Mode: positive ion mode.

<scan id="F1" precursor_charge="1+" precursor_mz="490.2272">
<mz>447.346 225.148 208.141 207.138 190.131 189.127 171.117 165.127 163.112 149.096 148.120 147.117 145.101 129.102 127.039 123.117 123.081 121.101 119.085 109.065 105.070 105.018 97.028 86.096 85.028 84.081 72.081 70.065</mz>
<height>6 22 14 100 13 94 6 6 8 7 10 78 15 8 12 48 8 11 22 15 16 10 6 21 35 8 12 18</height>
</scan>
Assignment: Composition C22H36NO11+; not identified further. Elutes at 140 s.
Fragment ions: 225.148 C13H21O3+; 207.138 C13H19O2+; 189.127 C13H17O+; 171.117 C13H15+; 165.127 C11H17O+; 163.112 C11H15O+; 149.096 C10H13O+; 147.117 C11H15+; 145.101 C11H13+; 127.039 C6H7O3+; 123.117 C9H15+; 123.081 C8H11O+; 121.101 C9H13+; 119.085 C9H11+; 109.065 C7H9O+; 105.070 C8H9+; 105.018 C3H5O4+; 97.028 C5H5O2+; 85.028 C4H5O2+

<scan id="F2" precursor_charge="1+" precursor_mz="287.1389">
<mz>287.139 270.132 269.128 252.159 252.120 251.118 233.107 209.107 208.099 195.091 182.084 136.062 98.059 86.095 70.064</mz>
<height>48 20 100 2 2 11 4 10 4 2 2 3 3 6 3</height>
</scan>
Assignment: C16H19N2O3+; most likely C16H18N2O3 as [M+H]+. No structure assigned. Likely class: Harmala alkaloids. Elutes at 119 s.
Fragment ions: 287.139 C16H19N2O3+ (precursor); 269.128 C16H17N2O2+ loss of H2O; 251.118 C16H15N2O+ loss of 2 H2O; 209.107 C14H13N2+ loss of C2H6O3
Chance of each structure for C16H18N2O3 [M+H]+: OCC(O)C(O)CCc1nccc2c1[nH]c1ccccc12 (in silico) 0.11; other 0.89

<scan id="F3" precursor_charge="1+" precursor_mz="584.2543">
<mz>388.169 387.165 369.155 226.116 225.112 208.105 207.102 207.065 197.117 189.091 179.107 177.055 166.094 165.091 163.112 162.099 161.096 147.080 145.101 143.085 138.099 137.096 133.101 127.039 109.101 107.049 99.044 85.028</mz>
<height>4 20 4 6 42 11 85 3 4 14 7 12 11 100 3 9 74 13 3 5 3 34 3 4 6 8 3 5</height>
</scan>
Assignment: C24H42NO15+; most likely C24H38O15 as [M+NH4]+. No structure assigned. Elutes at 138 s.
Fragment ions: 387.165 C18H27O9+; 225.112 C12H17O4+; 207.102 C12H15O3+; 197.117 C11H17O3+; 189.091 C12H13O2+; 179.107 C11H15O2+; 177.055 C10H9O3+; 165.091 C10H13O2+; 161.096 C11H13O+; 147.080 C10H11O+; 143.085 C11H11+; 137.096 C9H13O+; 127.039 C6H7O3+; 109.101 C8H13+; 107.049 C7H7O+; 85.028 C4H5O2+

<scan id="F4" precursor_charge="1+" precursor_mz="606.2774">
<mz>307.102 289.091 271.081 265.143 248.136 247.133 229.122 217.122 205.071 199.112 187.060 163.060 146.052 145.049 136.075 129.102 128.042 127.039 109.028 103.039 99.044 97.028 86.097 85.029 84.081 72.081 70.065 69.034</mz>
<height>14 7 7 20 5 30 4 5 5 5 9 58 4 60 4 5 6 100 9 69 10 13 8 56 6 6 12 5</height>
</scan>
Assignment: C27H44NO14+; most likely C27H40O14 as [M+NH4]+. No structure assigned. Likely class: Saccharolipids. Elutes at 132 s.
Fragment ions: 307.102 C12H19O9+; 289.091 C12H17O8+; 271.081 C12H15O7+; 265.143 C15H21O4+; 247.133 C15H19O3+; 229.122 C15H17O2+; 217.122 C14H17O2+; 205.071 C8H13O6+; 199.112 C14H15O+; 187.060 C8H11O5+; 163.060 C6H11O5+; 145.049 C6H9O4+; 127.039 C6H7O3+; 109.028 C6H5O2+; 103.039 C4H7O3+; 99.044 C5H7O2+; 97.028 C5H5O2+; 85.029 C4H5O2+; 69.034 C4H5O+
Chance of each structure for C27H40O14 [M+NH4]+: CC(=CC=CC1(O)C2(C)COC1(C)CC(OC1OC(COC(=O)CC(C)(O)CC(=O)O)C(O)C(O)C1O)C2)C(=O)O 0.16; CC(C=CC1(O)C2(C)COC1(C)CC(OC1OC(COC(=O)CC(C)(O)CC(=O)O)C(O)C(O)C1O)C2)=CC(=O)O (in silico) 0.06; other 0.78

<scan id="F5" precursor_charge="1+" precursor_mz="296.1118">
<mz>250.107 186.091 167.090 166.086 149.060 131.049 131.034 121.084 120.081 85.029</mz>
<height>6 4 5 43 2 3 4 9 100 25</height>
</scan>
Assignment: C14H18NO6+; most likely C14H17NO6 as [M+H]+. No structure assigned. Likely class: Carboxylic acids and derivatives. Elutes at 129 s.
Fragment ions: 250.107 C13H16NO4+ loss of CH2O2; 166.086 C9H12NO2+; 120.081 C8H10N+; 85.029 C4H5O2+
Chance of each structure for C14H17NO6 [M+H]+: O=C(CCC(O)C(=O)O)NC(Cc1ccccc1)C(=O)O (in silico) 0.20; 2-[[(1R)-1-carboxy-2-phenylethyl]amino]pentanedioic acid, O=C(O)CCC(NC(Cc1ccccc1)C(=O)O)C(=O)O 0.03; other 0.77

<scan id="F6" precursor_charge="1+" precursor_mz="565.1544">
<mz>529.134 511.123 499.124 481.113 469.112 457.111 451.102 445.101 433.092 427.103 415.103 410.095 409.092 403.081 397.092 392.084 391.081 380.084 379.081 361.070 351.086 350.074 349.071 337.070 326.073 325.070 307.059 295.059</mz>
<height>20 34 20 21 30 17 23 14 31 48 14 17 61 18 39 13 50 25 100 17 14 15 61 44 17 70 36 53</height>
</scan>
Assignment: Neutral formula C26H28O14 ([M+H]+); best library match Isoschaftoside, SMILES O=c1cc(-c2ccc(O)cc2)oc2c(C3OC(CO)C(O)C(O)C3O)c(O)c(C3OCC(O)C(O)C3O)c(O)c12. Belongs to Phenylpropanoids and polyketides > Flavonoids. Elutes at 131 s.
Fragment ions: 529.134 C26H25O12+ loss of 2 H2O; 511.123 C26H23O11+ loss of 3 H2O; 499.124 C25H23O11+ loss of CH6O3; 481.113 C25H21O10+ loss of CH8O4; 469.112 C24H21O10+ loss of C2H8O4; 457.111 C23H21O10+; 451.102 C24H19O9+; 433.092 C24H17O8+; 427.103 C22H19O9+; 403.081 C23H15O7+; 397.092 C21H17O8+; 351.086 C20H15O6+; 337.070 C19H13O6+; 325.070 C18H13O6+; 307.059 C18H11O5+; 295.059 C17H11O5+

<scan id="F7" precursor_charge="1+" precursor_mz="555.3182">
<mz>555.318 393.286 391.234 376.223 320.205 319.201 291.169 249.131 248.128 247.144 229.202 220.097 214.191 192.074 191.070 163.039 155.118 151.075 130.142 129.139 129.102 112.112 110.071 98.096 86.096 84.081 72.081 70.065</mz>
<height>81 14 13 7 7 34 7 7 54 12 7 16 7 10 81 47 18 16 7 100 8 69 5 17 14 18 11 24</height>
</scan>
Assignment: C30H43N4O6+; most likely C30H42N4O6 as [M+H]+. No structure assigned. Elutes at 121 s.
Fragment ions: 555.318 C30H43N4O6+ (precursor); 393.286 C21H37N4O3+; 391.234 C20H31N4O4+; 376.223 C20H30N3O4+; 319.201 C18H27N2O3+; 291.169 C16H23N2O3+; 248.128 C14H18NO3+; 247.144 C14H19N2O2+; 229.202 C11H25N4O+; 220.097 C12H14NO3+; 214.191 C11H24N3O+; 191.070 C11H11O3+; 163.039 C9H7O3+; 155.118 C8H15N2O+; 151.075 C9H11O2+; 129.139 C7H17N2+; 129.102 C6H13N2O+; 112.112 C7H14N+; 110.071 C5H8N3+; 98.096 C6H12N+; 86.096 C5H12N+; 84.081 C5H10N+; 72.081 C4H10N+; 70.065 C4H8N+

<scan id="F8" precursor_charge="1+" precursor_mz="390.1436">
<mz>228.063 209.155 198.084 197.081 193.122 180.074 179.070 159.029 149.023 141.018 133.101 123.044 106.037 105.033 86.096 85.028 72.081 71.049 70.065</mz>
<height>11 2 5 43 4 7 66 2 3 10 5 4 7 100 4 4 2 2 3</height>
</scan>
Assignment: Unknown. Elutes at 127 s.

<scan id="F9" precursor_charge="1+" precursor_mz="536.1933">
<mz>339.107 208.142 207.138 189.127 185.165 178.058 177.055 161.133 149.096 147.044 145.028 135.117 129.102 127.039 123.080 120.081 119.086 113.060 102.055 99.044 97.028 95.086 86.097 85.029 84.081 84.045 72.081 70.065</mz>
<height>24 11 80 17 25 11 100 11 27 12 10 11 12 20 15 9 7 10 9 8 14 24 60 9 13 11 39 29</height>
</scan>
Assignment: Composition C22H34NO14+; not identified further. Elutes at 124 s.
Fragment ions: 339.107 C16H19O8+; 207.138 C13H19O2+; 189.127 C13H17O+; 177.055 C10H9O3+; 161.133 C12H17+; 149.096 C10H13O+; 147.044 C9H7O2+; 145.028 C9H5O2+; 135.117 C10H15+; 127.039 C6H7O3+; 123.080 C8H11O+; 119.086 C9H11+; 113.060 C6H9O2+; 99.044 C5H7O2+; 97.028 C5H5O2+; 95.086 C7H11+; 85.029 C4H5O2+

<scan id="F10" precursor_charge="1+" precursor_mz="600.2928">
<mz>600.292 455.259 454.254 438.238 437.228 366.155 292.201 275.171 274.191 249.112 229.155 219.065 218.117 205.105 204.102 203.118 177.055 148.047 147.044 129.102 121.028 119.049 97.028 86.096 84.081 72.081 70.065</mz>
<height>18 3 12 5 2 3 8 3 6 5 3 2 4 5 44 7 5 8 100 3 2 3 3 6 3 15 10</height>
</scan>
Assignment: Best ion formula, uncertain: C31H42N3O9+. Elutes at 125 s.
Fragment ions: 600.292 C31H42N3O9+ (precursor); 454.254 C22H36N3O7+; 438.238 C25H32N3O4+; 292.201 C16H26N3O2+; 274.191 C16H24N3O+; 249.112 C14H17O4+; 204.102 C12H14NO2+; 203.118 C12H15N2O+; 177.055 C10H9O3+; 147.044 C9H7O2+; 86.096 C5H12N+; 72.081 C4H10N+; 70.065 C4H8N+

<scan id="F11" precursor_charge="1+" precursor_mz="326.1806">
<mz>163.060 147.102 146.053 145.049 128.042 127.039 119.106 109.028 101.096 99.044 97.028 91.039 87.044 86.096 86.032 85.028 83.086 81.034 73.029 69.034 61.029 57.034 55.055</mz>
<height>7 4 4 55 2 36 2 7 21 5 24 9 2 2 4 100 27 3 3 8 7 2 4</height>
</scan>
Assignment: C13H28NO8+; most likely C13H24O8 as [M+NH4]+. No structure assigned. Likely class: Fatty Acyls. Elutes at 129 s.
Fragment ions: 163.060 C6H11O5+; 147.102 C7H15O3+; 145.049 C6H9O4+; 127.039 C6H7O3+; 109.028 C6H5O2+; 101.096 C6H13O+; 99.044 C5H7O2+; 97.028 C5H5O2+; 91.039 C3H7O3+; 85.028 C4H5O2+; 83.086 C6H11+; 69.034 C4H5O+; 61.029 C2H5O2+

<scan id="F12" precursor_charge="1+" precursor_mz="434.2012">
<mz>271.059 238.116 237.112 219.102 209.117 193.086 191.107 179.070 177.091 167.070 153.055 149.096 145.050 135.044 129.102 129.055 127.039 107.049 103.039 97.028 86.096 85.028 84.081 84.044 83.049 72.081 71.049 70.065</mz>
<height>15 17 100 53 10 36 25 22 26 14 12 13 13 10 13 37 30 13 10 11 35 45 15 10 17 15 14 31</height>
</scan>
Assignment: Composition C19H32NO10+; not identified further. Elutes at 123 s.
Fragment ions: 237.112 C13H17O4+; 219.102 C13H15O3+; 209.117 C12H17O3+; 193.086 C11H13O3+; 191.107 C12H15O2+; 179.070 C10H11O3+; 177.091 C11H13O2+; 167.070 C9H11O3+; 153.055 C8H9O3+; 149.096 C10H13O+; 145.050 C6H9O4+; 135.044 C8H7O2+; 129.055 C6H9O3+; 127.039 C6H7O3+; 107.049 C7H7O+; 103.039 C4H7O3+; 97.028 C5H5O2+; 85.028 C4H5O2+; 83.049 C5H7O+; 71.049 C4H7O+

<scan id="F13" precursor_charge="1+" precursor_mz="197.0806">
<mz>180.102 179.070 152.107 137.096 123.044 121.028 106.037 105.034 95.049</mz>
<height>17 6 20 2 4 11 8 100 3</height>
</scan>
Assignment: C10H13O4+; most likely C10H12O4 as [M+H]+. No structure assigned. Elutes at 128 s.
Fragment ions: 179.070 C10H11O3+ loss of H2O; 123.044 C7H7O2+ loss of C3H6O2; 121.028 C7H5O2+ loss of C3H8O2; 105.034 C7H5O+ loss of C3H8O3
Chance of each structure for C10H12O4 [M+H]+: 2,3-dihydroxypropyl benzoate, O=C(OCC(O)CO)c1ccccc1 0.14; 3,3-dihydroxypropyl benzoate, O=C(OCCC(O)O)c1ccccc1 0.03; other 0.83

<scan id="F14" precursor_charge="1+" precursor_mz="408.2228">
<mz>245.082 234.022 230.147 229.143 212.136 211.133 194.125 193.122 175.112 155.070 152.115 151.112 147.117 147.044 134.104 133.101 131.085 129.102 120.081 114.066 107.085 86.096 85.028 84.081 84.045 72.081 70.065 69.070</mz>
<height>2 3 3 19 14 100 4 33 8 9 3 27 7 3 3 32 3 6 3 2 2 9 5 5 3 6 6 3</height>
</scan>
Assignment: Composition C18H34NO9+; not identified further. Likely class: Fatty Acyls. Elutes at 124 s.
Fragment ions: 229.143 C12H21O4+; 211.133 C12H19O3+; 193.122 C12H17O2+; 175.112 C12H15O+; 155.070 C8H11O3+; 151.112 C10H15O+; 147.117 C11H15+; 133.101 C10H13+; 85.028 C4H5O2+

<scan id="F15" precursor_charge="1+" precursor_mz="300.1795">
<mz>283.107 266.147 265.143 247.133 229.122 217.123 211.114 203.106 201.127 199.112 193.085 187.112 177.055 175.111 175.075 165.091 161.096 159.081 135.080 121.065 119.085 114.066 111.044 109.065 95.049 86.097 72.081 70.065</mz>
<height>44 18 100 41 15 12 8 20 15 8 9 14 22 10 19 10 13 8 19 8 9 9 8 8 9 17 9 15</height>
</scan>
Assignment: C15H26NO5+; most likely C15H22O5 as [M+NH4]+. No structure assigned. Elutes at 123 s.
Fragment ions: 265.143 C15H21O4+ loss of H2O + NH3; 247.133 C15H19O3+ loss of 2 H2O + NH3; 229.122 C15H17O2+ loss of H9NO3; 217.123 C14H17O2+ loss of CH9NO3; 203.106 C13H15O2+ loss of C2H11NO3; 201.127 C14H17O+ loss of CH9NO4; 199.112 C14H15O+; 187.112 C13H15O+; 175.111 C12H15O+; 165.091 C10H13O2+; 161.096 C11H13O+; 159.081 C11H11O+; 135.080 C9H11O+; 121.065 C8H9O+; 119.085 C9H11+; 111.044 C6H7O2+; 109.065 C7H9O+; 95.049 C6H7O+

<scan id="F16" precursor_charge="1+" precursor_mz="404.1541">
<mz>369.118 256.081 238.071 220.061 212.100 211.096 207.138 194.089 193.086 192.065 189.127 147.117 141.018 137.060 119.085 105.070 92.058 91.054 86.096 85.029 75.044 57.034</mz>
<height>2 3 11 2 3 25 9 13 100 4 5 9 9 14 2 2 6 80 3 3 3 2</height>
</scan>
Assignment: C17H26NO10+; most likely C17H22O10 as [M+NH4]+. No structure assigned. Likely class: Organooxygen compounds. Elutes at 133 s.
Fragment ions: 238.071 C11H12NO5+; 211.096 C11H15O4+; 207.138 C13H19O2+; 193.086 C11H13O3+; 189.127 C13H17O+; 147.117 C11H15+; 141.018 C6H5O4+; 137.060 C8H9O2+; 91.054 C7H7+
Chance of each structure for C17H22O10 [M+NH4]+: O=C(Cc1ccccc1)OCC(CO)OC1OC(C(=O)O)C(O)C(O)C1O (in silico) 0.07; O=C(Cc1ccccc1)OCC(O)COC1OC(C(=O)O)C(O)C(O)C1O (in silico) 0.04; other 0.89

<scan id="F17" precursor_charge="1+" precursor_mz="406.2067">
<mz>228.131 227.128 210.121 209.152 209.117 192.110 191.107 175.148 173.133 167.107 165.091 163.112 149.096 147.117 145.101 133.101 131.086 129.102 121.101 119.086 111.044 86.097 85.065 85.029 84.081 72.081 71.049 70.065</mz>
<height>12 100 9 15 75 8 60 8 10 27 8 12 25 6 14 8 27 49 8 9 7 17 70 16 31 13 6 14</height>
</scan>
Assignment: Composition C18H32NO9+; not identified further. Likely class: Fatty Acyls. Elutes at 121 s.
Fragment ions: 227.128 C12H19O4+; 209.152 C13H21O2+; 209.117 C12H17O3+; 191.107 C12H15O2+; 175.148 C13H19+; 173.133 C13H17+; 167.107 C10H15O2+; 165.091 C10H13O2+; 163.112 C11H15O+; 149.096 C10H13O+; 147.117 C11H15+; 145.101 C11H13+; 133.101 C10H13+; 131.086 C10H11+; 121.101 C9H13+; 119.086 C9H11+; 111.044 C6H7O2+; 85.065 C5H9O+; 85.029 C4H5O2+; 71.049 C4H7O+

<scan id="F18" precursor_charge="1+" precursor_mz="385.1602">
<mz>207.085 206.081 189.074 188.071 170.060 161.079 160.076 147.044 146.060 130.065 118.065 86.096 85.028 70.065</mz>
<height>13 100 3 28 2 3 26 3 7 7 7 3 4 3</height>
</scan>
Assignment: C17H25N2O8+; most likely C17H21NO8 as [M+NH4]+. No structure assigned. Likely class: Indoles and derivatives. Elutes at 128 s.
Fragment ions: 206.081 C11H12NO3+; 188.071 C11H10NO2+; 160.076 C10H10NO+; 146.060 C9H8NO+; 130.065 C9H8N+; 118.065 C8H8N+; 85.028 C4H5O2+
Chance of each structure for C17H21NO8 [M+NH4]+: O=C(O)C(Cc1c[nH]c2ccccc12)OC1OC(CO)C(O)C(O)C1O (in silico) 0.12; other 0.88

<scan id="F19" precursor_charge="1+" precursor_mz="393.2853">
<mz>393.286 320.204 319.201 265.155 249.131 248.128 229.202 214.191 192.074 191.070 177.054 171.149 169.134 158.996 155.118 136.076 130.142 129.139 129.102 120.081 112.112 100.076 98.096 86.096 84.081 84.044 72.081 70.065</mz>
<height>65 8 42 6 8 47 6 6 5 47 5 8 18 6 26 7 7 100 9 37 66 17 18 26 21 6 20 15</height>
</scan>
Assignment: C21H37N4O3+; most likely C21H36N4O3 as [M+H]+. No structure assigned. Elutes at 130 s.
Fragment ions: 393.286 C21H37N4O3+ (precursor); 319.201 C18H27N2O3+ loss of C3H10N2; 265.155 C14H21N2O3+; 248.128 C14H18NO3+; 229.202 C11H25N4O+; 214.191 C11H24N3O+; 191.070 C11H11O3+; 177.054 C10H9O3+; 171.149 C9H19N2O+; 169.134 C9H17N2O+; 155.118 C8H15N2O+; 136.076 C8H10NO+; 129.139 C7H17N2+; 129.102 C6H13N2O+; 120.081 C8H10N+; 112.112 C7H14N+; 100.076 C5H10NO+; 98.096 C6H12N+; 86.096 C5H12N+; 84.081 C5H10N+; 84.044 C4H6NO+; 72.081 C4H10N+; 70.065 C4H8N+
Chance of each structure for C21H36N4O3 [M+H]+: COc1ccc(C=CC(=O)NCCCNCCCCNCCCN)cc1OC (in silico) 0.15; other 0.85

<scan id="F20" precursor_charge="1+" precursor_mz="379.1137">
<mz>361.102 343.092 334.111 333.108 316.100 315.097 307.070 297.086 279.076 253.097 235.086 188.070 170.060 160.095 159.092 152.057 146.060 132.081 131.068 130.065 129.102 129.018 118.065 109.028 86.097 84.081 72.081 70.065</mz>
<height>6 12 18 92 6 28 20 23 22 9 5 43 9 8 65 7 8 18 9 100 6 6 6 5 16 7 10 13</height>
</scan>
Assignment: C17H19N2O8+; most likely C17H18N2O8 as [M+H]+. No structure assigned. Likely class: Carboxylic acids and derivatives. Elutes at 139 s.
Fragment ions: 361.102 C17H17N2O7+ loss of H2O; 343.092 C17H15N2O6+ loss of 2 H2O; 333.108 C16H17N2O6+ loss of CH2O2; 315.097 C16H15N2O5+ loss of CH2O2 + H2O; 307.070 C17H11N2O4+ loss of H8O4; 297.086 C16H13N2O4+ loss of CH6O4; 279.076 C16H11N2O3+; 253.097 C15H13N2O2+; 235.086 C15H11N2O+; 188.070 C11H10NO2+; 170.060 C11H8NO+; 159.092 C10H11N2+; 146.060 C9H8NO+; 132.081 C9H10N+; 130.065 C9H8N+; 129.102 C6H13N2O+; 129.018 C5H5O4+; 118.065 C8H8N+; 109.028 C6H5O2+; 86.097 C5H12N+; 84.081 C5H10N+; 72.081 C4H10N+; 70.065 C4H8N+
Chance of each structure for C17H18N2O8 [M+H]+: NC(Cc1c[nH]c2ccccc12)C(=O)OC(=O)CC(O)(CC(=O)O)C(=O)O 0.07; O=C(O)CC(O)(CC(=O)O)C(=O)NC(Cc1c[nH]c2ccccc12)C(=O)O (in silico) 0.06; O=C(O)CC(O)(CC(=O)NC(Cc1c[nH]c2ccccc12)C(=O)O)C(=O)O (in silico) 0.04; other 0.83

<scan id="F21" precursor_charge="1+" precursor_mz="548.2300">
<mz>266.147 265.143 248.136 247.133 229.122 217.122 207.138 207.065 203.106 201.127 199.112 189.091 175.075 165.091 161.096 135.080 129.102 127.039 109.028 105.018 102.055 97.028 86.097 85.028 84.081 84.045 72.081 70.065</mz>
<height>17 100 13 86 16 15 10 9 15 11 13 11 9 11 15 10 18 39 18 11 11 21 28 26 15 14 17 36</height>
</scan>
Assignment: Composition C24H38NO13+; not identified further. Elutes at 125 s.
Fragment ions: 265.143 C15H21O4+; 247.133 C15H19O3+; 229.122 C15H17O2+; 217.122 C14H17O2+; 207.138 C13H19O2+; 207.065 C11H11O4+; 203.106 C13H15O2+; 201.127 C14H17O+; 199.112 C14H15O+; 189.091 C12H13O2+; 175.075 C11H11O2+; 165.091 C10H13O2+; 161.096 C11H13O+; 135.080 C9H11O+; 127.039 C6H7O3+; 109.028 C6H5O2+; 105.018 C3H5O4+; 97.028 C5H5O2+; 85.028 C4H5O2+

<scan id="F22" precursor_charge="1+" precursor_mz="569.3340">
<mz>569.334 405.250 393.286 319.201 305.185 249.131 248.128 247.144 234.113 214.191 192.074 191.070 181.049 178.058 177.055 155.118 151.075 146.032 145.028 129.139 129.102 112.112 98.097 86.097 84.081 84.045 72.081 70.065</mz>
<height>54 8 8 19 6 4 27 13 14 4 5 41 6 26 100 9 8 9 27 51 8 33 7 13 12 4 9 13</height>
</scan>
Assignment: C31H45N4O6+; most likely C31H44N4O6 as [M+H]+. No structure assigned. Likely class: Cinnamic acids and derivatives. Elutes at 133 s.
Fragment ions: 569.334 C31H45N4O6+ (precursor); 405.250 C21H33N4O4+; 393.286 C21H37N4O3+; 319.201 C18H27N2O3+; 305.185 C17H25N2O3+; 248.128 C14H18NO3+; 247.144 C14H19N2O2+; 234.113 C13H16NO3+; 214.191 C11H24N3O+; 191.070 C11H11O3+; 181.049 C9H9O4+; 177.055 C10H9O3+; 155.118 C8H15N2O+; 151.075 C9H11O2+; 145.028 C9H5O2+; 129.139 C7H17N2+; 129.102 C6H13N2O+; 112.112 C7H14N+; 98.097 C6H12N+; 86.097 C5H12N+; 84.081 C5H10N+; 84.045 C4H6NO+; 72.081 C4H10N+; 70.065 C4H8N+
Chance of each structure for C31H44N4O6 [M+H]+: COc1cc(C=CC(=O)N(CCCN)CCCCNCCCNC(=O)C=Cc2ccc(OC)c(OC)c2)ccc1O (in silico) 0.06; COc1cc(C=CC(=O)N(CCCN)CCCCN(CCCN)C(=O)C=Cc2ccc(OC)c(OC)c2)ccc1O (in silico) 0.05; other 0.89

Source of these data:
Organism or sample type: Mus musculus
Instrument: Q Exactive
Study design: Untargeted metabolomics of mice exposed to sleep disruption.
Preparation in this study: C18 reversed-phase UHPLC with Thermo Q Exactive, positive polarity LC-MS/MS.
This injection: method: C18 reversed-phase UHPLC, positive mode, Q Exactive; strain: C57BL/6N; treatment: sleep disruption (group not specified)
Title: ONR MouseStudy
